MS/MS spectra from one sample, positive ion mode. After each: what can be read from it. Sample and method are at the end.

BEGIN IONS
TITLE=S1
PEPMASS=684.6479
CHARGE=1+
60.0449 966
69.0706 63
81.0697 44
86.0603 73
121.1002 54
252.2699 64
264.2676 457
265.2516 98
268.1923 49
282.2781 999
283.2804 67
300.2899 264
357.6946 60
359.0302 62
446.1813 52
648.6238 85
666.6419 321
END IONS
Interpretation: Composition C42H86NO5+; not identified further. Confidence 1.00. Eluted at 7.9 min.
Assigned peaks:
666.6419: C42H84NO4+ loss of H2O
300.2899: C18H38NO2+
282.2781: C18H36NO+
265.2516: C18H33O+
264.2676: C18H34N+
252.2699: C17H34N+
86.0603: C4H8NO+
81.0697: C6H9+
69.0706: C5H9+
60.0449: C2H6NO+

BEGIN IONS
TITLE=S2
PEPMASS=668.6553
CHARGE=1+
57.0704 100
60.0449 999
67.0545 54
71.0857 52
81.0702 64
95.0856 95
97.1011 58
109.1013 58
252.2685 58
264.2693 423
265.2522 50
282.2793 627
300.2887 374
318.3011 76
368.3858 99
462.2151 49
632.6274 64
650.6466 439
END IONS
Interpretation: Likely formula C42H85NO4 ([M+H]+, ion C42H86NO4+). Confidence 0.96. Eluted at 7.1 min.
Assigned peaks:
650.6466: C42H84NO3+ loss of H2O
318.3011: C18H40NO3+
300.2887: C18H38NO2+
282.2793: C18H36NO+
265.2522: C18H33O+
264.2693: C18H34N+
252.2685: C17H34N+
109.1013: C8H13+
97.1011: C7H13+
95.0856: C7H11+
81.0702: C6H9+
71.0857: C5H11+
67.0545: C5H7+
60.0449: C2H6NO+
57.0704: C4H9+

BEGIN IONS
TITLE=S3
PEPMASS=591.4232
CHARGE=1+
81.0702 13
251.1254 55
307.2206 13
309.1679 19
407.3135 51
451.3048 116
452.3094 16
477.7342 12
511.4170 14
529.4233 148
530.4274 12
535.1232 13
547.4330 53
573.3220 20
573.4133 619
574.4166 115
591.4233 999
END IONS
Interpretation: Likely formula C33H60O7 ([M+Na]+, ion C33H60NaO7+). Confidence 0.97. Eluted at 6.1 min.
Assigned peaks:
591.4233: C33H60NaO7+ precursor
573.4133: C33H58NaO6+ loss of H2O
547.4330: C32H60NaO5+ loss of CO2
529.4233: C32H58NaO4+ loss of CH2O3
407.3135: C23H44NaO4+
251.1254: C12H20NaO4+
Ranked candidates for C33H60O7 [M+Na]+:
CCCC(C)C=C(C)C(O)C(C)C=CCCC(O)C(C)C(O)C(C)C(O)C(C)C1OC(C(C)C(=O)O)CCC1C, p=0.48
CCCCCCCCCCCCC(O)C1CCC(C(O)CCC(O)CCCCCC2CC(CC(C)=O)C(=O)O2)O1, p=0.11
CCCC(O)C=C(C)C(C)C(C)C=CCCC(O)C(C)C(O)C(C)C(O)C(C)C1OC(C(C)C(=O)O)CCC1C, p=0.06
CCCCC=C(C)C(O)C(C)C=C(C)CCC(O)C(C)C(O)C(C)C(O)C(C)C1OC(C(C)C(=O)O)CCC1C, p=0.04
CCCCCCCCCCCCC(O)C1CCC(C(O)CCC(O)CCCCCC(O)CC2=CC(C)OC2=O)O1, p=0.03
something else, p=0.28

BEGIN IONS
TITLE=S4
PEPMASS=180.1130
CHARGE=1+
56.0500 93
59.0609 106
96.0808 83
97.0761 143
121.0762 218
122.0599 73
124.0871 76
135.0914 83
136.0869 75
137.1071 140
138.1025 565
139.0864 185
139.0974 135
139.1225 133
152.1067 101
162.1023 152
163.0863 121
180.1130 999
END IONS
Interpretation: Composition C9H14N3O+; not identified further. Confidence 0.99. Eluted at 8.2 min.
Assigned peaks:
180.1130: C9H14N3O+ precursor
163.0863: C9H11N2O+ loss of NH3
162.1023: C9H12N3+ loss of H2O
139.0864: C7H11N2O+ loss of C2H3N
138.1025: C7H12N3+ loss of C2H2O
137.1071: C8H13N2+ loss of HNCO
136.0869: C7H10N3+ loss of C2H4O
135.0914: C8H11N2+ loss of CH3NO
124.0871: C6H10N3+ loss of C3H4O
122.0599: C7H8NO+ loss of C2H6N2
121.0762: C7H9N2+ loss of C2H5NO
97.0761: C5H9N2+ loss of C4H5NO
96.0808: C6H10N+ loss of C3H4N2O
59.0609: C2H7N2+
56.0500: C3H6N+

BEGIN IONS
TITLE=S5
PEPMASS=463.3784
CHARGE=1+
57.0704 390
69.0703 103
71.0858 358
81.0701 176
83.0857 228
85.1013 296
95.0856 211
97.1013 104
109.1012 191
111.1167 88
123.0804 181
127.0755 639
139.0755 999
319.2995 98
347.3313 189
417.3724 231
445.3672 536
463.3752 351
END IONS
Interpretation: Composition C29H51O4+; not identified further. Confidence 0.98. Eluted at 6.1 min.
Assigned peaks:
463.3752: C29H51O4+ precursor
445.3672: C29H49O3+ loss of H2O
417.3724: C28H49O2+ loss of CH2O2
347.3313: C24H43O+
319.2995: C22H39O+
139.0755: C8H11O2+
127.0755: C7H11O2+
123.0804: C8H11O+
111.1167: C8H15+
109.1012: C8H13+
97.1013: C7H13+
95.0856: C7H11+
85.1013: C6H13+
83.0857: C6H11+
81.0701: C6H9+
71.0858: C5H11+
69.0703: C5H9+
57.0704: C4H9+

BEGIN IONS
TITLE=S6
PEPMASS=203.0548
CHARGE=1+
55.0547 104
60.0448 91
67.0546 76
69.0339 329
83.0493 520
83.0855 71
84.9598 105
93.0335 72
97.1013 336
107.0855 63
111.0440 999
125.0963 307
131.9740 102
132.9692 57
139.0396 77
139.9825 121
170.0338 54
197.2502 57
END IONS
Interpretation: Composition C8H11O6+; not identified further. Confidence 0.98. Eluted at 9.4 min.
Assigned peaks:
139.0396: C7H7O3+ loss of CH2O2 + H2O
111.0440: C6H7O2+ loss of C2H4O4
93.0335: C6H5O+
83.0493: C5H7O+
69.0339: C4H5O+
67.0546: C5H7+
55.0547: C4H7+
Ranked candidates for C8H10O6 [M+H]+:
diformyl hexanedioate, O=COC(=O)CCCCC(=O)OC=O, p=0.08
O=COC1COC2C(OC=O)COC12 (in silico), p=0.04
something else, p=0.88

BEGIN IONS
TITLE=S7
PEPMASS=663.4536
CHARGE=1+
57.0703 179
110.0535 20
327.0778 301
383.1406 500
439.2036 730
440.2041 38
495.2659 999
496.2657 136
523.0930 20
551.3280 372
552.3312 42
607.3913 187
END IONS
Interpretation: Composition C42H64O4P+; not identified further. Class: Organic phosphoric acids and derivatives. Confidence 0.95. Eluted at 7.5 min.
Assigned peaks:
607.3913: C38H56O4P+ loss of C4H8
551.3280: C34H48O4P+
495.2659: C30H40O4P+
439.2036: C26H32O4P+
383.1406: C22H24O4P+
327.0778: C18H16O4P+
57.0703: C4H9+

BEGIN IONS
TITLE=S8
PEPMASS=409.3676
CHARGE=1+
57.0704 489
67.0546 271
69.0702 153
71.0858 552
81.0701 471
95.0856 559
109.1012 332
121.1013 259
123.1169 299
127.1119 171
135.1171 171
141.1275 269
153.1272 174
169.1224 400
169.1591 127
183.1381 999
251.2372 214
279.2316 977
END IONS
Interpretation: Composition C26H49O3+; not identified further. Confidence 0.99. Eluted at 6.3 min.
Assigned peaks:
279.2316: C18H31O2+
251.2372: C17H31O+
183.1381: C11H19O2+
169.1591: C11H21O+
169.1224: C10H17O2+
153.1272: C10H17O+
141.1275: C9H17O+
135.1171: C10H15+
127.1119: C8H15O+
123.1169: C9H15+
109.1012: C8H13+
95.0856: C7H11+
81.0701: C6H9+
71.0858: C5H11+
69.0702: C5H9+
67.0546: C5H7+
57.0704: C4H9+

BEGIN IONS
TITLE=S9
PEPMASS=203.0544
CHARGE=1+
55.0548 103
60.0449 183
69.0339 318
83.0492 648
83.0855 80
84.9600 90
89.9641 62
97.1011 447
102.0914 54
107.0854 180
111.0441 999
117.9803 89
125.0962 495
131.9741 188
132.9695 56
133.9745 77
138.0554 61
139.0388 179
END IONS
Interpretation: Composition C8H11O6+; not identified further. Confidence 0.98. Eluted at 9.0 min.
Assigned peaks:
139.0388: C7H7O3+ loss of CH2O2 + H2O
111.0441: C6H7O2+ loss of C2H4O4
83.0492: C5H7O+
69.0339: C4H5O+
55.0548: C4H7+
Ranked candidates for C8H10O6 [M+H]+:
diformyl hexanedioate, O=COC(=O)CCCCC(=O)OC=O, p=0.08
O=COC1COC2C(OC=O)COC12 (in silico), p=0.04
something else, p=0.88

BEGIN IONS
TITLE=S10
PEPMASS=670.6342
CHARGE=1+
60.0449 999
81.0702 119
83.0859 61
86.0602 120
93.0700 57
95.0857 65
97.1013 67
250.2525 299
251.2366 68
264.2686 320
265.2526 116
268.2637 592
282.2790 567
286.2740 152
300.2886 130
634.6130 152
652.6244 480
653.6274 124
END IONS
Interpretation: Likely formula C41H83NO5 ([M+H]+, ion C41H84NO5+). Confidence 0.99. Eluted at 6.8 min.
Assigned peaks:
652.6244: C41H82NO4+ loss of H2O
634.6130: C41H80NO3+ loss of 2 H2O
300.2886: C18H38NO2+
286.2740: C17H36NO2+
282.2790: C18H36NO+
268.2637: C17H34NO+
265.2526: C18H33O+
264.2686: C18H34N+
251.2366: C17H31O+
250.2525: C17H32N+
97.1013: C7H13+
95.0857: C7H11+
93.0700: C7H9+
86.0602: C4H8NO+
83.0859: C6H11+
81.0702: C6H9+
60.0449: C2H6NO+

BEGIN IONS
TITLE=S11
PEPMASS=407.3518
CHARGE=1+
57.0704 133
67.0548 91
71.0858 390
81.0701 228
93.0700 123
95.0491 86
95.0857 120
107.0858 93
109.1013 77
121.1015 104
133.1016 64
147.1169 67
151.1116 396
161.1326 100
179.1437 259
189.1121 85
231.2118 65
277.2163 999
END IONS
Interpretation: Ion formula probably C26H47O3+. Confidence 0.61. Eluted at 6.2 min.
Assigned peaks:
277.2163: C18H29O2+
231.2118: C17H27+
179.1437: C12H19O+
161.1326: C12H17+
151.1116: C10H15O+
147.1169: C11H15+
133.1016: C10H13+
109.1013: C8H13+
107.0858: C8H11+
95.0857: C7H11+
95.0491: C6H7O+
93.0700: C7H9+
81.0701: C6H9+
71.0858: C5H11+
67.0548: C5H7+
57.0704: C4H9+

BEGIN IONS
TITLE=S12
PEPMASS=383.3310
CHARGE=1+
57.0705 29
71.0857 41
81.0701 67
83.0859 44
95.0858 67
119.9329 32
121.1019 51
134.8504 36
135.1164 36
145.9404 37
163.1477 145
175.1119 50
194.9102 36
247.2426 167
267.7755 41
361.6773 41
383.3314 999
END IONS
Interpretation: Composition C27H43O+; not identified further. Confidence 0.91. Eluted at 6.7 min.
Assigned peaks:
383.3314: C27H43O+ precursor
247.2426: C18H31+
175.1119: C12H15O+
163.1477: C12H19+
135.1164: C10H15+
95.0858: C7H11+
83.0859: C6H11+
81.0701: C6H9+
71.0857: C5H11+
57.0705: C4H9+

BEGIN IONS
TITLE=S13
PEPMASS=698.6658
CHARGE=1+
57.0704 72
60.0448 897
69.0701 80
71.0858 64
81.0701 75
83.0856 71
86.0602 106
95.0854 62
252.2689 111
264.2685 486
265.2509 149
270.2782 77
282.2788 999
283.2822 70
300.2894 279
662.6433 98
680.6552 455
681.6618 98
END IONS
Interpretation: Likely formula C43H87NO5 ([M+H]+, ion C43H88NO5+). Confidence 0.98. Eluted at 6.8 min.
Assigned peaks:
680.6552: C43H86NO4+ loss of H2O
662.6433: C43H84NO3+ loss of 2 H2O
300.2894: C18H38NO2+
282.2788: C18H36NO+
270.2782: C17H36NO+
264.2685: C18H34N+
252.2689: C17H34N+
95.0854: C7H11+
86.0602: C4H8NO+
83.0856: C6H11+
81.0701: C6H9+
71.0858: C5H11+
69.0701: C5H9+
60.0448: C2H6NO+
57.0704: C4H9+

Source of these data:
Source given for the study: environmental samples
Acquired on: Q Exactive
Preparation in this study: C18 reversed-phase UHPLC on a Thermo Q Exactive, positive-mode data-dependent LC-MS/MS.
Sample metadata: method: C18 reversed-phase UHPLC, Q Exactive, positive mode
Project: EMP 500 Metabolomics
Tags: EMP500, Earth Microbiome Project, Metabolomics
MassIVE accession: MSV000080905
